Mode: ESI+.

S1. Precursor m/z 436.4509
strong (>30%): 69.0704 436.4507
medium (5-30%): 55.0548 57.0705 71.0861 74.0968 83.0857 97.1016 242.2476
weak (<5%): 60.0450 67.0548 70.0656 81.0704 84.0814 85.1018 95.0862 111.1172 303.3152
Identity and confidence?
Composition C29H58NO+; not identified further. (p = 0.93). RT = 446 s.
Annotated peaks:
- 55.0548 C4H7+
- 57.0705 C4H9+
- 60.0450 C2H6NO+
- 67.0548 C5H7+
- 69.0704 C5H9+
- 70.0656 C4H8N+
- 71.0861 C5H11+
- 74.0968 C4H12N+
- 81.0704 C6H9+
- 83.0857 C6H11+
- 84.0814 C5H10N+
- 85.1018 C6H13+
- 95.0862 C7H11+
- 97.1016 C7H13+
- 111.1172 C8H15+
- 242.2476 C15H32NO+
- 436.4507 C29H58NO+ precursor

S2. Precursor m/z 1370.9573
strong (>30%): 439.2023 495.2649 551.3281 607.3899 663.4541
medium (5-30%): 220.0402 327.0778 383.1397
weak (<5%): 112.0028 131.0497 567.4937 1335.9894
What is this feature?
Unknown. RT = 376 s

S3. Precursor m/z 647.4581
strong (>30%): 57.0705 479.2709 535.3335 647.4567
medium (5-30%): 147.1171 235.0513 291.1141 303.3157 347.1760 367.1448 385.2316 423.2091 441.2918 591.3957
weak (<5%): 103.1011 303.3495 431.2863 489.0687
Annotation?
Ion C42H64O3P+, likely [M+H]+ of C42H63O3P; structure open. Class: Benzene and substituted derivatives. (p = 0.98). RT = 447 s.
Annotated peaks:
- 57.0705 C4H9+
- 147.1171 C11H15+
- 235.0513 C12H12O3P+
- 291.1141 C16H20O3P+
- 423.2091 C26H32O3P+
- 479.2709 C30H40O3P+
- 535.3335 C34H48O3P+
- 591.3957 C38H56O3P+ (loss of C4H8)
- 647.4567 C42H64O3P+ precursor
Candidates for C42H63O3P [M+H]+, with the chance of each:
- 10% Irgafos 168, CC(C)(C)c1ccc(OP(Oc2ccc(C(C)(C)C)cc2C(C)(C)C)Oc2ccc(C(C)(C)C)cc2C(C)(C)C)c(C(C)(C)C)c1
- 4% tris(3,5-ditert-butylphenyl) phosphite, CC(C)(C)c1cc(OP(Oc2cc(C(C)(C)C)cc(C(C)(C)C)c2)Oc2cc(C(C)(C)C)cc(C(C)(C)C)c2)cc(C(C)(C)C)c1
- 86% none of these

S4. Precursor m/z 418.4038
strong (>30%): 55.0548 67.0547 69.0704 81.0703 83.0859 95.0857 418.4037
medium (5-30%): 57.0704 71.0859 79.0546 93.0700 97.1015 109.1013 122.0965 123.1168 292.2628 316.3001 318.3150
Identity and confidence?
Composition C28H52NO+; not identified further. (p = 0.99). RT = 398 s.
Annotated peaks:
- 55.0548 C4H7+
- 57.0704 C4H9+
- 67.0547 C5H7+
- 69.0704 C5H9+
- 71.0859 C5H11+
- 79.0546 C6H7+
- 81.0703 C6H9+
- 83.0859 C6H11+
- 93.0700 C7H9+
- 95.0857 C7H11+
- 97.1015 C7H13+
- 109.1013 C8H13+
- 122.0965 C8H12N+
- 123.1168 C9H15+
- 292.2628 C19H34NO+
- 316.3001 C22H38N+
- 318.3150 C22H40N+
- 418.4037 C28H52NO+ precursor

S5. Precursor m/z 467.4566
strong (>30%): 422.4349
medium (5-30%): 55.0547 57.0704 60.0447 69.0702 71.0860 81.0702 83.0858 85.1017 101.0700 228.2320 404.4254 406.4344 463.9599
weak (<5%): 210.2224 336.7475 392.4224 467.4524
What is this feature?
Composition C29H59N2O2+; not identified further. (p = 0.98). RT = 413 s.
Annotated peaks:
- 55.0547 C4H7+
- 57.0704 C4H9+
- 60.0447 C2H6NO+
- 69.0702 C5H9+
- 71.0860 C5H11+
- 81.0702 C6H9+
- 83.0858 C6H11+
- 85.1017 C6H13+
- 101.0700 C4H9N2O+
- 210.2224 C14H28N+
- 228.2320 C14H30NO+
- 404.4254 C28H54N+ (loss of CH5NO2)
- 422.4349 C28H56NO+ (loss of CH3NO)
- 467.4524 C29H59N2O2+ precursor

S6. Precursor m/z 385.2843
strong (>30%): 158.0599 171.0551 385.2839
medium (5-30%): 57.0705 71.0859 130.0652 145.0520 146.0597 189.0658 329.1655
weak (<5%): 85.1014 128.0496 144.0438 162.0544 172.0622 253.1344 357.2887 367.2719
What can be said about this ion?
Ion C24H37N2O2+, likely [M+H]+ of C24H36N2O2; structure open. (p = 0.80). RT = 364 s.
Annotated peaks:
- 57.0705 C4H9+
- 71.0859 C5H11+
- 130.0652 C9H8N+
- 145.0520 C9H7NO+•
- 146.0597 C9H8NO+
- 158.0599 C10H8NO+
- 171.0551 C10H7N2O+
- 189.0658 C10H9N2O2+
- 385.2839 C24H37N2O2+ precursor

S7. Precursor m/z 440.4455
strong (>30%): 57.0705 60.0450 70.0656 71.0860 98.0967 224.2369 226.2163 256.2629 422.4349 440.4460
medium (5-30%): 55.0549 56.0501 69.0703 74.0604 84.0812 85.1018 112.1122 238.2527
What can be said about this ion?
Composition C28H58NO2+; not identified further. (p = 0.97). RT = 405 s.
Annotated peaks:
- 55.0549 C4H7+
- 56.0501 C3H6N+
- 57.0705 C4H9+
- 60.0450 C2H6NO+
- 69.0703 C5H9+
- 70.0656 C4H8N+
- 71.0860 C5H11+
- 74.0604 C3H8NO+
- 84.0812 C5H10N+
- 85.1018 C6H13+
- 98.0967 C6H12N+
- 112.1122 C7H14N+
- 224.2369 C15H30N+
- 226.2163 C14H28NO+
- 238.2527 C16H32N+
- 256.2629 C16H34NO+
- 422.4349 C28H56NO+ (loss of H2O)
- 440.4460 C28H58NO2+ precursor

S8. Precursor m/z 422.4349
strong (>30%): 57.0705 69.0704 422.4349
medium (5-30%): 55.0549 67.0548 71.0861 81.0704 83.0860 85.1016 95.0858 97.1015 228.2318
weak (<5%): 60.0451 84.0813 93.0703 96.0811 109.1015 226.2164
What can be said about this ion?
Composition C28H56NO+; not identified further. (p = 0.99). RT = 429 s.
Annotated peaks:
- 55.0549 C4H7+
- 57.0705 C4H9+
- 60.0451 C2H6NO+
- 67.0548 C5H7+
- 69.0704 C5H9+
- 71.0861 C5H11+
- 81.0704 C6H9+
- 83.0860 C6H11+
- 84.0813 C5H10N+
- 85.1016 C6H13+
- 93.0703 C7H9+
- 95.0858 C7H11+
- 96.0811 C6H10N+
- 97.1015 C7H13+
- 109.1015 C8H13+
- 226.2164 C14H28NO+
- 228.2318 C14H30NO+
- 422.4349 C28H56NO+ precursor

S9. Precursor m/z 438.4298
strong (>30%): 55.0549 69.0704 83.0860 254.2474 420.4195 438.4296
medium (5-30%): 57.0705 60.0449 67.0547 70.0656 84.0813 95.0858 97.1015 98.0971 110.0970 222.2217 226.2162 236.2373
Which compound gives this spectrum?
Composition C28H56NO2+; not identified further. (p = 0.97). RT = 387 s.
Annotated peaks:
- 55.0549 C4H7+
- 57.0705 C4H9+
- 60.0449 C2H6NO+
- 67.0547 C5H7+
- 69.0704 C5H9+
- 70.0656 C4H8N+
- 83.0860 C6H11+
- 84.0813 C5H10N+
- 95.0858 C7H11+
- 97.1015 C7H13+
- 98.0971 C6H12N+
- 110.0970 C7H12N+
- 222.2217 C15H28N+
- 226.2162 C14H28NO+
- 236.2373 C16H30N+
- 254.2474 C16H32NO+
- 420.4195 C28H54NO+ (loss of H2O)
- 438.4296 C28H56NO2+ precursor

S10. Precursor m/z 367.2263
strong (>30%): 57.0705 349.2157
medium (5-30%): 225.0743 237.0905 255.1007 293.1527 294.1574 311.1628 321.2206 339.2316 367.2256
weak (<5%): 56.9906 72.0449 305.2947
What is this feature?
Composition C24H31O3+; not identified further. (p = 0.99). RT = 393 s.
Annotated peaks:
- 57.0705 C4H9+
- 237.0905 C16H13O2+
- 321.2206 C23H29O+ (loss of CH2O2)
- 339.2316 C23H31O2+ (loss of CO)
- 349.2157 C24H29O2+ (loss of H2O)
- 367.2256 C24H31O3+ precursor

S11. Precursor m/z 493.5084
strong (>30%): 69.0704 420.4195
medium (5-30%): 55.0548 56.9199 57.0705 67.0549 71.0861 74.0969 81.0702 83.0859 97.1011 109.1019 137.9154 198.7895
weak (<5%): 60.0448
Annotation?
Composition C32H65N2O+; not identified further. This ion alone may not settle the call. (p = 0.93). RT = 404 s.
Annotated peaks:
- 55.0548 C4H7+
- 57.0705 C4H9+
- 60.0448 C2H6NO+
- 67.0549 C5H7+
- 69.0704 C5H9+
- 71.0861 C5H11+
- 74.0969 C4H12N+
- 81.0702 C6H9+
- 83.0859 C6H11+
- 97.1011 C7H13+
- 109.1019 C8H13+
- 420.4195 C28H54NO+ (loss of C4H11N)

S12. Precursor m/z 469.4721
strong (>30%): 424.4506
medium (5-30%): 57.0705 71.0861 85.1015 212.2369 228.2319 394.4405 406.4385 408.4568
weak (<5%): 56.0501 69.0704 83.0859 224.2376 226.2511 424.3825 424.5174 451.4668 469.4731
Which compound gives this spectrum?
Ion C29H61N2O2+, likely [M+H]+ of C29H60N2O2; structure open. Class: Carboxylic acids and derivatives. (p = 0.94). RT = 434 s.
Annotated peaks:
- 57.0705 C4H9+
- 71.0861 C5H11+
- 85.1015 C6H13+
- 212.2369 C14H30N+
- 228.2319 C14H30NO+
- 394.4405 C27H56N+ (loss of C2H5NO2)
- 408.4568 C28H58N+ (loss of CH3NO2)
- 424.4506 C28H58NO+ (loss of CH3NO)
- 469.4731 C29H61N2O2+ precursor

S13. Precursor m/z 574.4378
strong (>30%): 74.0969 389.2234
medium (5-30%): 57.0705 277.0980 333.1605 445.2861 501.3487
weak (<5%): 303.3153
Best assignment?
Unassigned. RT = 391 s

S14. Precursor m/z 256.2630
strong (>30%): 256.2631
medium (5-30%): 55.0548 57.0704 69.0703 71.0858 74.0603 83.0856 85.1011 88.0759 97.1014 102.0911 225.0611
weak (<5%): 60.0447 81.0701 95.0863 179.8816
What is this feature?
Composition C16H34NO+; not identified further. (p = 1.00). RT = 401 s.
Annotated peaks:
- 55.0548 C4H7+
- 57.0704 C4H9+
- 60.0447 C2H6NO+
- 69.0703 C5H9+
- 71.0858 C5H11+
- 74.0603 C3H8NO+
- 81.0701 C6H9+
- 83.0856 C6H11+
- 85.1011 C6H13+
- 88.0759 C4H10NO+
- 95.0863 C7H11+
- 97.1014 C7H13+
- 102.0911 C5H12NO+
- 256.2631 C16H34NO+ precursor

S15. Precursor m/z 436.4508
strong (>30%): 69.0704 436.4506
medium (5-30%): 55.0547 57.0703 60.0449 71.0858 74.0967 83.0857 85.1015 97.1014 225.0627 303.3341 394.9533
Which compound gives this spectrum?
Composition C29H58NO+; not identified further. (p = 0.93). RT = 423 s.
Annotated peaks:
- 55.0547 C4H7+
- 57.0703 C4H9+
- 60.0449 C2H6NO+
- 69.0704 C5H9+
- 71.0858 C5H11+
- 74.0967 C4H12N+
- 83.0857 C6H11+
- 85.1015 C6H13+
- 97.1014 C7H13+
- 436.4506 C29H58NO+ precursor

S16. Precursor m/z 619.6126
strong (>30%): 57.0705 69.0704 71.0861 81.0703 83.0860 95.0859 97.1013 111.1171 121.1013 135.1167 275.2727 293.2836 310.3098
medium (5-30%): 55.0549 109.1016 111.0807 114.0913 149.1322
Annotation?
Composition C40H79N2O2+; not identified further. (p = 0.95). RT = 370 s.
Annotated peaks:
- 55.0549 C4H7+
- 57.0705 C4H9+
- 69.0704 C5H9+
- 71.0861 C5H11+
- 81.0703 C6H9+
- 83.0860 C6H11+
- 95.0859 C7H11+
- 97.1013 C7H13+
- 109.1016 C8H13+
- 111.0807 C7H11O+
- 111.1171 C8H15+
- 114.0913 C6H12NO+
- 121.1013 C9H13+
- 135.1167 C10H15+
- 149.1322 C11H17+
- 275.2727 C20H35+
- 293.2836 C20H37O+
- 310.3098 C20H40NO+

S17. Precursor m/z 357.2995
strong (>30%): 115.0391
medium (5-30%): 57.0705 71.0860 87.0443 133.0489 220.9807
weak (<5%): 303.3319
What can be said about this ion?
Ion C21H41O4+, likely [M+H]+ of C21H40O4; structure open. Class: Fatty Acyls. (p = 0.99). RT = 379 s.
Annotated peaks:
- 57.0705 C4H9+
- 71.0860 C5H11+
- 87.0443 C4H7O2+
- 115.0391 C5H7O3+
- 133.0489 C5H9O4+
Candidates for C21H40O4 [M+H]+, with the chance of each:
- 14% bis(2-ethylhexyl) pentanedioate, CCCCC(CC)COC(=O)CCCC(=O)OCC(CC)CCCC
- 3% bis(2-ethylhexyl) 2-methylbutanedioate, CCCCC(CC)COC(=O)CC(C)C(=O)OCC(CC)CCCC
- 83% none of these

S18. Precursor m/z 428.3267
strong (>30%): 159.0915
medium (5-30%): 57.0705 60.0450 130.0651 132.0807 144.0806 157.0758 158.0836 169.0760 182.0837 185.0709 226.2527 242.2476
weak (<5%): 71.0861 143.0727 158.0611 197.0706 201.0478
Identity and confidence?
Ion C26H42N3O2+; neutral C26H41N3O2, RDBE 8; structure open. RT = 365 s.
Annotated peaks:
- 57.0705 C4H9+
- 60.0450 C2H6NO+
- 71.0861 C5H11+
- 130.0651 C9H8N+
- 132.0807 C9H10N+
- 144.0806 C10H10N+
- 157.0758 C10H9N2+
- 158.0611 C10H8NO+
- 158.0836 C10H10N2+•
- 159.0915 C10H11N2+
- 169.0760 C11H9N2+
- 182.0837 C12H10N2+•
- 185.0709 C11H9N2O+
- 226.2527 C15H32N+
- 242.2476 C15H32NO+

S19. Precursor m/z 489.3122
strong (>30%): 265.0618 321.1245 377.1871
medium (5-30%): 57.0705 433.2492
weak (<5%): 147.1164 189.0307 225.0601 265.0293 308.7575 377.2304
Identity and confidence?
Ion C29H46O4P+, likely [M+H]+ of C29H45O4P; structure open. Class: Organic phosphoric acids and derivatives. (p = 0.95). RT = 383 s.
Annotated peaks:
- 57.0705 C4H9+
- 265.0618 C13H14O4P+
- 321.1245 C17H22O4P+
- 377.1871 C21H30O4P+
Candidates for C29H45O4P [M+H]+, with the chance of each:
- 30% bis(2,4-ditert-butylphenyl) methyl phosphate, COP(=O)(Oc1ccc(C(C)(C)C)cc1C(C)(C)C)Oc1ccc(C(C)(C)C)cc1C(C)(C)C
- 8% Cc1cc(C(C)(C)C)c(OP(=O)(O)Oc2ccc(C(C)(C)C)cc2C(C)(C)C)c(C(C)(C)C)c1 (in silico)
- 62% none of these

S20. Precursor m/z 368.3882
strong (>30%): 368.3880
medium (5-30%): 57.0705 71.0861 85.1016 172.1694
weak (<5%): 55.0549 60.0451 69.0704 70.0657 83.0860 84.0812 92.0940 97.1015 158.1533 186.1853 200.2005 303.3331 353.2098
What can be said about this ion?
Ion C24H50NO+, likely [M+H]+ of C24H49NO; structure open. (p = 0.92). RT = 398 s.
Annotated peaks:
- 55.0549 C4H7+
- 57.0705 C4H9+
- 60.0451 C2H6NO+
- 69.0704 C5H9+
- 70.0657 C4H8N+
- 71.0861 C5H11+
- 83.0860 C6H11+
- 84.0812 C5H10N+
- 85.1016 C6H13+
- 97.1015 C7H13+
- 158.1533 C9H20NO+
- 172.1694 C10H22NO+
- 186.1853 C11H24NO+
- 200.2005 C12H26NO+
- 368.3880 C24H50NO+ precursor

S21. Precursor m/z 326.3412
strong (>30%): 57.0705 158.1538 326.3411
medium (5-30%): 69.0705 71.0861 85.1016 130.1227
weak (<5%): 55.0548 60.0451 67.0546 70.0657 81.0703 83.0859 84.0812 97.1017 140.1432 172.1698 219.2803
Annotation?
Ion C21H44NO+, likely [M+H]+ of C21H43NO; structure open. (p = 0.94). RT = 371 s.
Annotated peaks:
- 55.0548 C4H7+
- 57.0705 C4H9+
- 60.0451 C2H6NO+
- 69.0705 C5H9+
- 70.0657 C4H8N+
- 71.0861 C5H11+
- 81.0703 C6H9+
- 83.0859 C6H11+
- 84.0812 C5H10N+
- 85.1016 C6H13+
- 97.1017 C7H13+
- 130.1227 C7H16NO+
- 158.1538 C9H20NO+
- 172.1698 C10H22NO+
- 326.3411 C21H44NO+ precursor

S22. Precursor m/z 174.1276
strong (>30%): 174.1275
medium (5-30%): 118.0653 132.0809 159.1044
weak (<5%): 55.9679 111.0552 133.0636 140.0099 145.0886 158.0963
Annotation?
Ion C12H16N+, likely [M+H]+ of C12H15N; structure open. (p = 1.00). RT = 443 s.
Annotated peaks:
- 118.0653 C8H8N+ (loss of C4H8)
- 132.0809 C9H10N+ (loss of C3H6)
- 145.0886 C10H11N+•
- 158.0963 C11H12N+ (loss of CH4)
- 159.1044 C11H13N+•
- 174.1275 C12H16N+ precursor

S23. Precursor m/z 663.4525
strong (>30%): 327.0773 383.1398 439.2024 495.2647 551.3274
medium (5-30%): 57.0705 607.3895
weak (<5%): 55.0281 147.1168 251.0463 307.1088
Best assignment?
No annotation. RT = 374 s

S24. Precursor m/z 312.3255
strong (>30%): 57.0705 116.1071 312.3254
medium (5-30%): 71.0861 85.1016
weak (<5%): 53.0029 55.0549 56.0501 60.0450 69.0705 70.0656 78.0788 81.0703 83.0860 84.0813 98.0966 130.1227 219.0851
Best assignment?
Ion C20H42NO+, likely [M+H]+ of C20H41NO; structure open. (p = 0.91). RT = 366 s.
Annotated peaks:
- 55.0549 C4H7+
- 57.0705 C4H9+
- 60.0450 C2H6NO+
- 70.0656 C4H8N+
- 71.0861 C5H11+
- 83.0860 C6H11+
- 85.1016 C6H13+
- 116.1071 C6H14NO+
- 130.1227 C7H16NO+
- 312.3254 C20H42NO+ precursor
Candidates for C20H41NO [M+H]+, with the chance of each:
- 18% 3,7,11,15-tetramethylhexadecanamide, CC(C)CCCC(C)CCCC(C)CCCC(C)CC(N)=O
- 82% none of these

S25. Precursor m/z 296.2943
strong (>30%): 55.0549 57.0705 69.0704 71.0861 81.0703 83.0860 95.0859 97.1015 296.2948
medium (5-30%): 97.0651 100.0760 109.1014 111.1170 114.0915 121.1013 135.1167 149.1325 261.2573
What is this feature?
Composition C19H38NO+; not identified further. Class: Fatty Acyls. (p = 1.00). RT = 364 s.
Annotated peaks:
- 55.0549 C4H7+
- 57.0705 C4H9+
- 69.0704 C5H9+
- 71.0861 C5H11+
- 81.0703 C6H9+
- 83.0860 C6H11+
- 95.0859 C7H11+
- 97.0651 C6H9O+
- 97.1015 C7H13+
- 100.0760 C5H10NO+
- 109.1014 C8H13+
- 111.1170 C8H15+
- 114.0915 C6H12NO+
- 121.1013 C9H13+
- 135.1167 C10H15+
- 149.1325 C11H17+
- 261.2573 C19H33+ (loss of H2O + NH3)
- 296.2948 C19H38NO+ precursor

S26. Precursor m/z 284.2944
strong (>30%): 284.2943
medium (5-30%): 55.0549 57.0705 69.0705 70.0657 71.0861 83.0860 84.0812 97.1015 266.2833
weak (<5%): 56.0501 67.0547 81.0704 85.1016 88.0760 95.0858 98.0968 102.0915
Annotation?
Ion C18H38NO+, likely [M+H]+ of C18H37NO; structure open. (p = 0.90). RT = 383 s.
Annotated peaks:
- 55.0549 C4H7+
- 56.0501 C3H6N+
- 57.0705 C4H9+
- 67.0547 C5H7+
- 69.0705 C5H9+
- 70.0657 C4H8N+
- 71.0861 C5H11+
- 81.0704 C6H9+
- 83.0860 C6H11+
- 84.0812 C5H10N+
- 85.1016 C6H13+
- 88.0760 C4H10NO+
- 95.0858 C7H11+
- 97.1015 C7H13+
- 98.0968 C6H12N+
- 102.0915 C5H12NO+
- 284.2943 C18H38NO+ precursor
Candidates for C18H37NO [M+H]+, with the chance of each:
- 18% N-octadecylidenehydroxylamine, CCCCCCCCCCCCCCCCCC=NO
- 82% none of these

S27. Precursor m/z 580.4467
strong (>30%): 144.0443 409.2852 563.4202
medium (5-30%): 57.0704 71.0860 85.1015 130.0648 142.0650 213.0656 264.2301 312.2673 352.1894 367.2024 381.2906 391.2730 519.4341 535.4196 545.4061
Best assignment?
Tentative composition C36H58N3O3+. (p = 0.51). RT = 390 s.
Annotated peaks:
- 57.0704 C4H9+
- 71.0860 C5H11+
- 85.1015 C6H13+
- 130.0648 C9H8N+
- 142.0650 C10H8N+
- 144.0443 C9H6NO+
- 213.0656 C12H9N2O2+
- 367.2024 C22H27N2O3+
- 381.2906 C25H37N2O+
- 409.2852 C26H37N2O2+
- 563.4202 C36H55N2O3+ (loss of NH3)

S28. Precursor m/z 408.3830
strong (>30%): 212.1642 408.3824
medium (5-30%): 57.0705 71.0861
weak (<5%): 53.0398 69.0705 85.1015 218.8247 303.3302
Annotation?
Composition C26H50NO2+; not identified further. (p = 0.95). RT = 432 s.
Annotated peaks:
- 57.0705 C4H9+
- 71.0861 C5H11+
- 212.1642 C12H22NO2+
- 408.3824 C26H50NO2+ precursor

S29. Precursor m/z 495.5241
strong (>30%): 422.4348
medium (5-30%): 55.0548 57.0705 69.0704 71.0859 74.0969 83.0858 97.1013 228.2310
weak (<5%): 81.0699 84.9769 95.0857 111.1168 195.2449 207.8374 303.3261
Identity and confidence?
Composition C32H67N2O+; not identified further. (p = 0.98). RT = 426 s.
Annotated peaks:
- 55.0548 C4H7+
- 57.0705 C4H9+
- 69.0704 C5H9+
- 71.0859 C5H11+
- 74.0969 C4H12N+
- 81.0699 C6H9+
- 83.0858 C6H11+
- 97.1013 C7H13+
- 422.4348 C28H56NO+ (loss of C4H11N)

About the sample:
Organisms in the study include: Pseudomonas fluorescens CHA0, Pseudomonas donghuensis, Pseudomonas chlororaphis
Acquired on: Q Exactive HF
Preparation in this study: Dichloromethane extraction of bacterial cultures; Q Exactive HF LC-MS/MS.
Extract: dichloromethane
Data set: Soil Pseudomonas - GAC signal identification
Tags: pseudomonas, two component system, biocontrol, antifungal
